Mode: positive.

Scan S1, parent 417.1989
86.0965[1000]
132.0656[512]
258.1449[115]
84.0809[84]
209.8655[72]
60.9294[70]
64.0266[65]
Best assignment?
Ion C17H29N4O8+, likely [M+H]+ of C17H28N4O8; structure open. Class: Carboxylic acids and derivatives. (p = 0.96). RT 0.8 min.
Peaks:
- 258.1449 C11H20N3O4+
- 132.0656 C5H10NO3+
- 86.0965 C5H12N+
- 84.0809 C5H10N+
Ranked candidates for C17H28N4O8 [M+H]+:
- CCC(C)C(NC(=O)C(CC(=O)O)NC(=O)CN)C(=O)N1CC(O)CC1C(=O)O (in silico) (0.15)
- CC(C)CC(NC(=O)C(CC(=O)O)NC(=O)CN)C(=O)N1CC(O)CC1C(=O)O (in silico) (0.04)
- other (0.81)

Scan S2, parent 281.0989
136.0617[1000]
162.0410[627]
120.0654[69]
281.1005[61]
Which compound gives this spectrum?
Ion C10H13N6O4+, likely [M+H]+ of C10H12N6O4; structure open. (p = 1.00). RT 0.8 min.
Peaks:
- 281.1005 precursor
- 162.0410 C6H4N5O+
- 136.0617 C5H6N5+
- 120.0654 C4H10NO3+
Ranked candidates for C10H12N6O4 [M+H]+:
- 3-hydroxy-2-(7H-purin-6-ylcarbamoylamino)butanoic acid, CC(O)C(NC(=O)Nc1ncnc2nc[nH]c12)C(=O)O (0.58)
- other (0.42)

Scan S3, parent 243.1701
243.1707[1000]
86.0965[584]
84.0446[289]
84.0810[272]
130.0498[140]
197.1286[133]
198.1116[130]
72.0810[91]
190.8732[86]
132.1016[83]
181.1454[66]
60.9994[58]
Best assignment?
Ion C12H23N2O3+, likely [M+H]+ of C12H22N2O3; structure open. Class: Carboxylic acids and derivatives. (p = 0.84). RT 0.9 min.
Peaks:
- 243.1707 precursor
- 198.1116 C10H16NO3+ (loss of C2H7N)
- 197.1286 C10H17N2O2+ (loss of C2H6O)
- 132.1016 C6H14NO2+
- 130.0498 C5H8NO3+
- 86.0965 C5H12N+
- 84.0810 C5H10N+
- 84.0446 C4H6NO+
- 72.0810 C4H10N+

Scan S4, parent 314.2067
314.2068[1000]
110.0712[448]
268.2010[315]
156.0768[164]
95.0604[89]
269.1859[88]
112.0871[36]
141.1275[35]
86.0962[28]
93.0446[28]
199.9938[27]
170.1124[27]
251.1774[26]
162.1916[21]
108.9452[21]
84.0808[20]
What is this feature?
Ion formula C15H28N3O4+; adduct and structure open. (p = 0.99). RT 1.0 min.
Peaks:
- 314.2068 precursor
- 269.1859 C14H25N2O3+ (loss of CH3NO)
- 268.2010 C14H26N3O2+ (loss of CH2O2)
- 156.0768 C6H10N3O2+
- 141.1275 C9H17O+
- 112.0871 C5H10N3+
- 110.0712 C5H8N3+
- 95.0604 C5H7N2+
- 93.0446 C5H5N2+
- 86.0962 C5H12N+
- 84.0808 C5H10N+

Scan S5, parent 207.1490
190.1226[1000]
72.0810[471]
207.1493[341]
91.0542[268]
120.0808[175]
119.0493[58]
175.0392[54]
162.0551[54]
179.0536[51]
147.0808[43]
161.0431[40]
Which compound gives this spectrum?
Ion C12H19N2O+, likely [M+H]+ of C12H18N2O; structure open. Class: Benzene and substituted derivatives. (p = 0.98). RT 1.0 min.
Peaks:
- 207.1493 precursor
- 190.1226 C12H16NO+ (loss of NH3)
- 147.0808 C10H11O+ (loss of C2H8N2)
- 120.0808 C8H10N+ (loss of C4H9NO)
- 119.0493 C8H7O+ (loss of C4H12N2)
- 91.0542 C7H7+
- 72.0810 C4H10N+
Ranked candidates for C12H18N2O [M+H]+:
- N-(4-aminobutyl)-2-phenylacetamide, NCCCCNC(=O)Cc1ccccc1 (in silico) (0.22)
- other (0.78)

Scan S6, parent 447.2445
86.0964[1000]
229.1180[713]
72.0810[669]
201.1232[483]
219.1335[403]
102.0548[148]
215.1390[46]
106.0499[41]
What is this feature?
Ion C19H35N4O8+, likely [M+H]+ of C19H34N4O8; structure open. Class: Polypeptides. (p = 1.00). RT 1.2 min.
Peaks:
- 229.1180 C10H17N2O4+
- 219.1335 C9H19N2O4+
- 215.1390 C10H19N2O3+
- 201.1232 C9H17N2O3+
- 106.0499 C3H8NO3+
- 102.0548 C4H8NO2+
- 86.0964 C5H12N+
- 72.0810 C4H10N+
Ranked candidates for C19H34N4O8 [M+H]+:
- CCC(C)C(NC(=O)C(CCC(=O)O)NC(=O)C(N)C(C)C)C(=O)NC(CO)C(=O)O (in silico) (0.16)
- other (0.84)

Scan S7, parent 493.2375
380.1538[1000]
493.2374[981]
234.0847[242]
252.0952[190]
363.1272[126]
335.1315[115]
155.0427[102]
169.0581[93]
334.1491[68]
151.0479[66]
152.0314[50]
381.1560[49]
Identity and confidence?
Ion C20H34N6NaO7+, likely [M+Na]+ of C20H34N6O7; structure open. (p = 0.92). RT 2.0 min.
Peaks:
- 493.2374 precursor
- 380.1538 C14H23N5NaO6+
- 363.1272 C14H20N4NaO6+
- 334.1491 C13H21N5NaO4+
- 252.0952 C9H15N3NaO4+
- 234.0847 C9H13N3NaO3+
- 169.0581 C5H10N2NaO3+
- 155.0427 C4H8N2NaO3+
- 152.0314 C5H7NNaO3+
- 151.0479 C5H8N2NaO2+
Ranked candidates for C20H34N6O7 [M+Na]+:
- CCC(C)C(NC(=O)C(CCC(N)=O)NC(=O)C1CCCN1C(=O)C(N)CC(N)=O)C(=O)O (in silico) (0.10)
- other (0.90)

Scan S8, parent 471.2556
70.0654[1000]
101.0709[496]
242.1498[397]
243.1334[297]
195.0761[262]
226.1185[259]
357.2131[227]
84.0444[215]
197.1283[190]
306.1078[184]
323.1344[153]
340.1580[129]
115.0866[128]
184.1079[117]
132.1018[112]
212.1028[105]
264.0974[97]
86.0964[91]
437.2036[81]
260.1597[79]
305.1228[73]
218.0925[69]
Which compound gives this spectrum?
Ion C20H35N6O7+, likely [M+H]+ of C20H34N6O7; structure open. (p = 1.00). RT 2.0 min.
Peaks:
- 357.2131 C16H29N4O5+
- 323.1344 C14H19N4O5+
- 264.0974 C12H14N3O4+
- 260.1597 C11H22N3O4+
- 243.1334 C11H19N2O4+
- 242.1498 C11H20N3O3+
- 226.1185 C10H16N3O3+
- 218.0925 C11H12N3O2+
- 212.1028 C9H14N3O3+
- 197.1283 C10H17N2O2+
- 195.0761 C9H11N2O3+
- 184.1079 C8H14N3O2+
- 132.1018 C6H14NO2+
- 115.0866 C5H11N2O+
- 101.0709 C4H9N2O+
- 86.0964 C5H12N+
- 84.0444 C4H6NO+
- 70.0654 C4H8N+
Ranked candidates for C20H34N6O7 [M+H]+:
- CC(C)CC(NC(=O)C(CCC(N)=O)NC(=O)C1CCCN1C(=O)C(N)CC(N)=O)C(=O)O (in silico) (0.09)
- CCC(C)C(NC(=O)C(CCC(N)=O)NC(=O)C1CCCN1C(=O)C(N)CC(N)=O)C(=O)O (in silico) (0.04)
- other (0.87)

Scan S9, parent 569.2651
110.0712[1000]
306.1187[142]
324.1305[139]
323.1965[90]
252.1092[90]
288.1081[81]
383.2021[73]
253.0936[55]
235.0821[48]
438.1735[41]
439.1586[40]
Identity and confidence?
Ion C23H37N8O9+, likely [M+H]+ of C23H36N8O9; structure open. Class: Polypeptides. (p = 0.98). RT 2.0 min.
Peaks:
- 438.1735 C17H24N7O7+
- 324.1305 C13H18N5O5+
- 252.1092 C10H14N5O3+
- 110.0712 C5H8N3+
Ranked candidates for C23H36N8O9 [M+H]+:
- CC(C)CC(NC(=O)C(CC(N)=O)NC(=O)C(Cc1cnc[nH]1)NC(=O)C(CCC(=O)O)NC(=O)CN)C(=O)O (in silico) (0.09)
- CCC(C)C(NC(=O)C(CC(N)=O)NC(=O)C(Cc1cnc[nH]1)NC(=O)C(CCC(=O)O)NC(=O)CN)C(=O)O (in silico) (0.03)
- other (0.88)

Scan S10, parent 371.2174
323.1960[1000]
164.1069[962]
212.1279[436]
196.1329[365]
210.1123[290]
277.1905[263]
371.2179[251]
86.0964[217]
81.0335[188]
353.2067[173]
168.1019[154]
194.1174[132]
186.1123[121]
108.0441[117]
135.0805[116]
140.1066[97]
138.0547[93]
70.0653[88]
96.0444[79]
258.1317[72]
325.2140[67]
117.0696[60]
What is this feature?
Ion formula probably C18H31N2O6+. (p = 0.59). RT 2.1 min.
Peaks:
- 371.2179 precursor
- 353.2067 C18H29N2O5+ (loss of H2O)
- 323.1960 C17H27N2O4+ (loss of CH4O2)
- 277.1905 C16H25N2O2+ (loss of C2H6O4)
- 212.1279 C11H18NO3+
- 210.1123 C11H16NO3+
- 196.1329 C11H18NO2+
- 194.1174 C11H16NO2+
- 186.1123 C9H16NO3+
- 168.1019 C9H14NO2+
- 164.1069 C10H14NO+
- 140.1066 C8H14NO+
- 138.0547 C7H8NO2+
- 135.0805 C9H11O+
- 117.0696 C9H9+
- 108.0441 C6H6NO+
- 96.0444 C5H6NO+
- 86.0964 C5H12N+
- 81.0335 C5H5O+
- 70.0653 C4H8N+

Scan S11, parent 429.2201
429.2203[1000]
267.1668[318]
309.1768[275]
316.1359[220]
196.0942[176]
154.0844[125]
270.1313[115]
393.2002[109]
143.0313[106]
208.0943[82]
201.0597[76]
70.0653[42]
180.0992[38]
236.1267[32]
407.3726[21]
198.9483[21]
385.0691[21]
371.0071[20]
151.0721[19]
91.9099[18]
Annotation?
Ion C18H34N2NaO8+, likely [M+Na]+ of C18H34N2O8; structure open. Class: Carboxylic acids and derivatives. (p = 0.96). RT 2.1 min.
Peaks:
- 429.2203 precursor
- 316.1359 C12H23NNaO7+
- 270.1313 C11H21NNaO5+
- 267.1668 C12H24N2NaO3+
- 208.0943 C9H15NNaO3+
- 201.0597 C5H13O8+
- 196.0942 C8H15NNaO3+
- 180.0992 C8H15NNaO2+
- 154.0844 C6H13NNaO2+
- 143.0313 C4H8NaO4+
- 70.0653 C4H8N+

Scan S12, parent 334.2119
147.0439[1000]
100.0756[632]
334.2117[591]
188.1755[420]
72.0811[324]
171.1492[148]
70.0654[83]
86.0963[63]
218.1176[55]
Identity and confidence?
Ion C18H28N3O3+, likely [M+H]+ of C18H27N3O3; structure open. Class: Cinnamic acids and derivatives. (p = 0.98). RT 2.2 min.
Peaks:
- 334.2117 precursor
- 218.1176 C13H16NO2+
- 188.1755 C9H22N3O+
- 171.1492 C9H19N2O+
- 147.0439 C9H7O2+
- 100.0756 C5H10NO+
- 86.0963 C5H12N+
- 72.0811 C4H10N+
- 70.0654 C4H8N+
Ranked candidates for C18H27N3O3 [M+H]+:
- CC(=O)NCCCNCCCCNC(=O)C=Cc1ccc(O)cc1 (in silico) (0.19)
- other (0.81)

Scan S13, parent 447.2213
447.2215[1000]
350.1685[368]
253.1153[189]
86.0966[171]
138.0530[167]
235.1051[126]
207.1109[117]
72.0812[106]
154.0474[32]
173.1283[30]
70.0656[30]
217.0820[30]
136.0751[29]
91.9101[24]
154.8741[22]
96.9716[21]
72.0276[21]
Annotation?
Ion C20H32N4NaO6+, likely [M+Na]+ of C20H32N4O6; structure open. Class: Polypeptides. (p = 0.93). RT 2.3 min.
Peaks:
- 447.2215 precursor
- 350.1685 C15H25N3NaO5+ (loss of C5H7NO)
- 253.1153 C10H18N2NaO4+
- 235.1051 C10H16N2NaO3+
- 217.0820 C8H13N2O5+
- 207.1109 C9H16N2NaO2+
- 173.1283 C8H17N2O2+
- 154.0474 C5H9NNaO3+
- 138.0530 C5H9NNaO2+
- 136.0751 C8H10NO+
- 86.0966 C5H12N+
- 72.0812 C4H10N+
- 70.0656 C4H8N+

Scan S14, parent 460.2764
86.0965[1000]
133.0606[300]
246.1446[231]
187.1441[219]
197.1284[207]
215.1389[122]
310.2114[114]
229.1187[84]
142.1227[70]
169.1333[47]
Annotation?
Ion C20H38N5O7+, likely [M+H]+ of C20H37N5O7; structure open. (p = 0.98). RT 2.3 min.
Peaks:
- 310.2114 C16H28N3O3+
- 246.1446 C10H20N3O4+
- 229.1187 C10H17N2O4+
- 215.1389 C10H19N2O3+
- 197.1284 C10H17N2O2+
- 187.1441 C9H19N2O2+
- 169.1333 C9H17N2O+
- 142.1227 C8H16NO+
- 133.0606 C4H9N2O3+
- 86.0965 C5H12N+

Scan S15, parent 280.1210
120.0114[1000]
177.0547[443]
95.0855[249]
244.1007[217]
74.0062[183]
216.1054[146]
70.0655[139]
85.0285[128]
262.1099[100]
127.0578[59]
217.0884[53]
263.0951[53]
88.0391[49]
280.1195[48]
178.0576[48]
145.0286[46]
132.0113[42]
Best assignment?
Ion C11H22NO5S+, likely [M+H]+ of C11H21NO5S; structure open. Class: Carboxylic acids and derivatives. (p = 0.94). RT 2.3 min.
Peaks:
- 280.1195 precursor
- 263.0951 C11H19O5S+ (loss of NH3)
- 262.1099 C11H20NO4S+ (loss of H2O)
- 244.1007 C11H18NO3S+ (loss of 2 H2O)
- 217.0884 C10H17O3S+ (loss of CH5NO2)
- 216.1054 C10H18NO2S+ (loss of CH2O2 + H2O)
- 145.0286 C9H5O2+
- 132.0113 C4H6NO2S+
- 127.0578 C7H11S+
- 120.0114 C3H6NO2S+
- 95.0855 C7H11+
- 88.0391 C3H6NO2+
- 85.0285 C4H5O2+
- 74.0062 C2H4NS+
- 70.0655 C4H8N+
Ranked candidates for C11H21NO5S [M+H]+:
- CCCCCC(O)C(SCC(N)C(=O)O)C(=O)O (in silico) (0.12)
- other (0.88)

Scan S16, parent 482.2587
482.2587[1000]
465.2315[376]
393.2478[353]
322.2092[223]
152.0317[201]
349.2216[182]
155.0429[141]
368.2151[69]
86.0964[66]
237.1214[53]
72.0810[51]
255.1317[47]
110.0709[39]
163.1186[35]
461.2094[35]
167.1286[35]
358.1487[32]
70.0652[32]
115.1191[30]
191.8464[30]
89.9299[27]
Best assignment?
Ion C20H37N5NaO7+, likely [M+Na]+ of C20H37N5O7; structure open. This ion alone may not settle the call. (p = 0.92). RT 2.3 min.
Peaks:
- 482.2587 precursor
- 465.2315 C20H34N4NaO7+ (loss of NH3)
- 255.1317 C10H20N2NaO4+
- 237.1214 C10H18N2NaO3+
- 167.1286 C8H15N4+
- 163.1186 C5H15N4O2+
- 155.0429 C4H8N2NaO3+
- 152.0317 C5H7NNaO3+
- 110.0709 C5H8N3+
- 86.0964 C5H12N+
- 72.0810 C4H10N+
- 70.0652 C4H8N+

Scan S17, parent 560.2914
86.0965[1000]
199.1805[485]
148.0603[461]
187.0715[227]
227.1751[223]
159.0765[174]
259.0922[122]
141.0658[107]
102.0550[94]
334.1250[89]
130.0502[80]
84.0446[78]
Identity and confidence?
Ion C24H42N5O10+, likely [M+H]+ of C24H41N5O10; structure open. Class: Polypeptides. (p = 0.99). RT 2.4 min.
Peaks:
- 334.1250 C12H20N3O8+
- 259.0922 C10H15N2O6+
- 227.1751 C12H23N2O2+
- 199.1805 C11H23N2O+
- 187.0715 C7H11N2O4+
- 159.0765 C6H11N2O3+
- 148.0603 C5H10NO4+
- 141.0658 C6H9N2O2+
- 130.0502 C5H8NO3+
- 102.0550 C4H8NO2+
- 86.0965 C5H12N+
- 84.0446 C4H6NO+

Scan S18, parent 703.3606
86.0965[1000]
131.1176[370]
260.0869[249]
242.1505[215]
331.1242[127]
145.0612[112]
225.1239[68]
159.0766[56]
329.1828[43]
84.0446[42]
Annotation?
Ion C29H51N8O12+, likely [M+H]+ of C29H50N8O12; structure open. (p = 0.90). RT 2.4 min.
Peaks:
- 260.0869 C9H14N3O6+
- 242.1505 C11H20N3O3+
- 225.1239 C11H17N2O3+
- 159.0766 C6H11N2O3+
- 145.0612 C5H9N2O3+
- 131.1176 C6H15N2O+
- 86.0965 C5H12N+
- 84.0446 C4H6NO+

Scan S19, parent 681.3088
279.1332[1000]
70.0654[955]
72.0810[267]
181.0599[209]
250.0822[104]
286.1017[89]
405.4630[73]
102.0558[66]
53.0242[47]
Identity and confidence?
Ion C30H45N6O12+, likely [M+H]+ of C30H44N6O12; structure open. Class: Polypeptides. (p = 0.95). RT 2.4 min.
Peaks:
- 279.1332 C14H19N2O4+
- 250.0822 C11H12N3O4+
- 181.0599 C8H9N2O3+
- 102.0558 C4H8NO2+
- 72.0810 C4H10N+
- 70.0654 C4H8N+
Ranked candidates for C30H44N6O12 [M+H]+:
- CC(C)C(NC(=O)C(CO)NC(=O)C(CO)NC(=O)C(N)CCC(=O)O)C(=O)N1CCCC1C(=O)NC(Cc1ccc(O)cc1)C(=O)O (in silico) (0.19)
- other (0.81)

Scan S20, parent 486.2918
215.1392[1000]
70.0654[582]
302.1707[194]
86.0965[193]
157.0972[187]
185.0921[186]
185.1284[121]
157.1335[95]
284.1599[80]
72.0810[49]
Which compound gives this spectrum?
Ion C22H40N5O7+, likely [M+H]+ of C22H39N5O7; structure open. Class: Polypeptides. (p = 1.00). RT 2.5 min.
Peaks:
- 302.1707 C13H24N3O5+
- 284.1599 C13H22N3O4+
- 215.1392 C10H19N2O3+
- 185.1284 C9H17N2O2+
- 185.0921 C8H13N2O3+
- 157.1335 C8H17N2O+
- 157.0972 C7H13N2O2+
- 86.0965 C5H12N+
- 72.0810 C4H10N+
- 70.0654 C4H8N+
Ranked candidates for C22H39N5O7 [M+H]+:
- CC(C)CC(NC(=O)C(C)N)C(=O)NC(CO)C(=O)N1CCCC1C(=O)NC(C(=O)O)C(C)C (in silico) (0.06)
- CC(C)CC(N)C(=O)NC(C)C(=O)NC(CO)C(=O)N1CCCC1C(=O)NC(C(=O)O)C(C)C (in silico) (0.06)
- other (0.88)

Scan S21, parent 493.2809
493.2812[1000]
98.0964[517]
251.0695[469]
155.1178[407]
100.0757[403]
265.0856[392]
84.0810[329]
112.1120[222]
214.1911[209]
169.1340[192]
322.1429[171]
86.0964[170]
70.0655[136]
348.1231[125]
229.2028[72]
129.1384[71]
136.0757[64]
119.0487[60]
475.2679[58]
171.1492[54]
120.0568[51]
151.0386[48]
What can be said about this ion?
Ion C28H37N4O4+, likely [M+H]+ of C28H36N4O4; structure open. (p = 0.96). RT 2.5 min.
Peaks:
- 493.2812 precursor
- 348.1231 C21H18NO4+
- 322.1429 C20H20NO3+
- 265.0856 C17H13O3+
- 251.0695 C16H11O3+
- 229.2028 C11H25N4O+
- 214.1911 C11H24N3O+
- 171.1492 C9H19N2O+
- 169.1340 C9H17N2O+
- 155.1178 C8H15N2O+
- 151.0386 C8H7O3+
- 136.0757 C8H10NO+
- 129.1384 C7H17N2+
- 119.0487 C8H7O+
- 112.1120 C7H14N+
- 100.0757 C5H10NO+
- 98.0964 C6H12N+
- 86.0964 C5H12N+
- 84.0810 C5H10N+
- 70.0655 C4H8N+
Ranked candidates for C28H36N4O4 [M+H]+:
- O=C1C2c3cc(ccc3OC2c2ccc(O)cc2)C2CC(O)=NCCCN1CCCCNCCCN2 (0.28)
- O=C1CC2NCCCNCCCCN(CCCN1)C(=O)C=Cc1ccc(O)c(c1)Oc1ccc2cc1 (0.17)
- O=C1CC2NCCCCNCCCN(CCCN1)C(=O)C1c3cc2ccc3OC1c1ccc(O)cc1 (0.05)
- O=C1CC2NCCCNCCCCN(CCCN1)C(=O)C1c3c(cccc32)OC1c1ccc(O)cc1 (0.04)
- other (0.46)

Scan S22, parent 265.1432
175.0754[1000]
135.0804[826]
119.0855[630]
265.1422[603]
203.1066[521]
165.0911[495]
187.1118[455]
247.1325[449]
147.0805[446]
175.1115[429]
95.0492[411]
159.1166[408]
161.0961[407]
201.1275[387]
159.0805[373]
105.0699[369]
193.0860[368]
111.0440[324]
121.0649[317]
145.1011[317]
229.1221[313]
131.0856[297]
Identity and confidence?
Ion formula C15H21O4+; adduct and structure open. (p = 1.00). RT 2.5 min.
Peaks:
- 265.1422 precursor
- 247.1325 C15H19O3+ (loss of H2O)
- 229.1221 C15H17O2+ (loss of 2 H2O)
- 203.1066 C13H15O2+ (loss of C2H6O2)
- 201.1275 C14H17O+ (loss of CH2O2 + H2O)
- 193.0860 C11H13O3+ (loss of C4H8O)
- 187.1118 C13H15O+ (loss of C2H6O3)
- 175.1115 C12H15O+ (loss of C3H6O3)
- 175.0754 C11H11O2+ (loss of C4H10O2)
- 165.0911 C10H13O2+
- 161.0961 C11H13O+
- 159.1166 C12H15+
- 159.0805 C11H11O+
- 147.0805 C10H11O+
- 145.1011 C11H13+
- 135.0804 C9H11O+
- 131.0856 C10H11+
- 121.0649 C8H9O+
- 119.0855 C9H11+
- 111.0440 C6H7O2+
- 105.0699 C8H9+
- 95.0492 C6H7O+

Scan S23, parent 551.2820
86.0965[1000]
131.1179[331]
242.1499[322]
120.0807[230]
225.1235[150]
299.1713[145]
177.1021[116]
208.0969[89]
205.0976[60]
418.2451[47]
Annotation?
Ion C25H39N6O8+, likely [M+H]+ of C25H38N6O8; structure open. Class: Polypeptides. (p = 0.98). RT 2.5 min.
Peaks:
- 299.1713 C13H23N4O4+
- 242.1499 C11H20N3O3+
- 225.1235 C11H17N2O3+
- 208.0969 C11H14NO3+
- 205.0976 C11H13N2O2+
- 177.1021 C10H13N2O+
- 131.1179 C6H15N2O+
- 120.0807 C8H10N+
- 86.0965 C5H12N+
Ranked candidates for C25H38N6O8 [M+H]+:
- CC(C)CC(N)C(=O)NC(CCC(N)=O)C(=O)NCC(=O)NC(Cc1ccccc1)C(=O)NC(CO)C(=O)O (in silico) (0.21)
- other (0.79)

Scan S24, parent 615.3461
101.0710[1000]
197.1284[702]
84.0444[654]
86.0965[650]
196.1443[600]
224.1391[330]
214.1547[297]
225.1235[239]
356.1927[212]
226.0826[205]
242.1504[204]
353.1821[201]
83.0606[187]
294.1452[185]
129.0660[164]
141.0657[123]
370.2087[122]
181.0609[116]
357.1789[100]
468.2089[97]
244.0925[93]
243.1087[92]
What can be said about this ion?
Ion C26H47N8O9+, likely [M+H]+ of C26H46N8O9; structure open. (p = 0.97). RT 2.5 min.
Peaks:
- 468.2089 C20H30N5O8+
- 370.2087 C16H28N5O5+
- 353.1821 C16H25N4O5+
- 244.0925 C9H14N3O5+
- 243.1087 C9H15N4O4+
- 242.1504 C11H20N3O3+
- 225.1235 C11H17N2O3+
- 224.1391 C11H18N3O2+
- 214.1547 C10H20N3O2+
- 197.1284 C10H17N2O2+
- 196.1443 C10H18N3O+
- 181.0609 C8H9N2O3+
- 141.0657 C6H9N2O2+
- 129.0660 C5H9N2O2+
- 101.0710 C4H9N2O+
- 86.0965 C5H12N+
- 84.0444 C4H6NO+
- 83.0606 C4H7N2+

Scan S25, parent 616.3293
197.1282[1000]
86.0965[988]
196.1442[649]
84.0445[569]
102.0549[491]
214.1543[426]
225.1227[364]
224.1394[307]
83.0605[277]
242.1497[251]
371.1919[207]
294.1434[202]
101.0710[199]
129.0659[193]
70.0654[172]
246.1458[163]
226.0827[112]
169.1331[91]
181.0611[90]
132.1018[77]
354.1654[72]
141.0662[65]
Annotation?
Ion C26H46N7O10+, likely [M+H]+ of C26H45N7O10; structure open. (p = 0.96). RT 2.6 min.
Peaks:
- 354.1654 C16H24N3O6+
- 294.1434 C12H18N6O3+•
- 246.1458 C11H16N7+
- 242.1497 C11H20N3O3+
- 225.1227 C11H17N2O3+
- 224.1394 C11H18N3O2+
- 214.1543 C10H20N3O2+
- 197.1282 C10H17N2O2+
- 196.1442 C10H18N3O+
- 181.0611 C8H9N2O3+
- 169.1331 C9H17N2O+
- 141.0662 C6H9N2O2+
- 132.1018 C6H14NO2+
- 129.0659 C5H9N2O2+
- 102.0549 C4H8NO2+
- 101.0710 C4H9N2O+
- 86.0965 C5H12N+
- 84.0445 C4H6NO+
- 83.0605 C4H7N2+
- 70.0654 C4H8N+

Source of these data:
Source: Mus musculus
Mass spectrometer: Q Exactive
Study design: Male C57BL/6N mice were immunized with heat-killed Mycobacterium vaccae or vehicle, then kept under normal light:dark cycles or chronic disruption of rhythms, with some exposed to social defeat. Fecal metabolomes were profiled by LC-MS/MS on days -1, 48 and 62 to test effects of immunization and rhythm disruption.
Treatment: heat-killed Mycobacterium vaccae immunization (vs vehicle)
Social defeat: SD
Time: day -1
Strain: C57BL/6N
Material: feces
Method: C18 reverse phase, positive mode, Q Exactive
Latitude and longitude as deposited: 40.10 N, 107.25 W
Setting: normal light:dark cycle
Title: ONR Primary - Stool
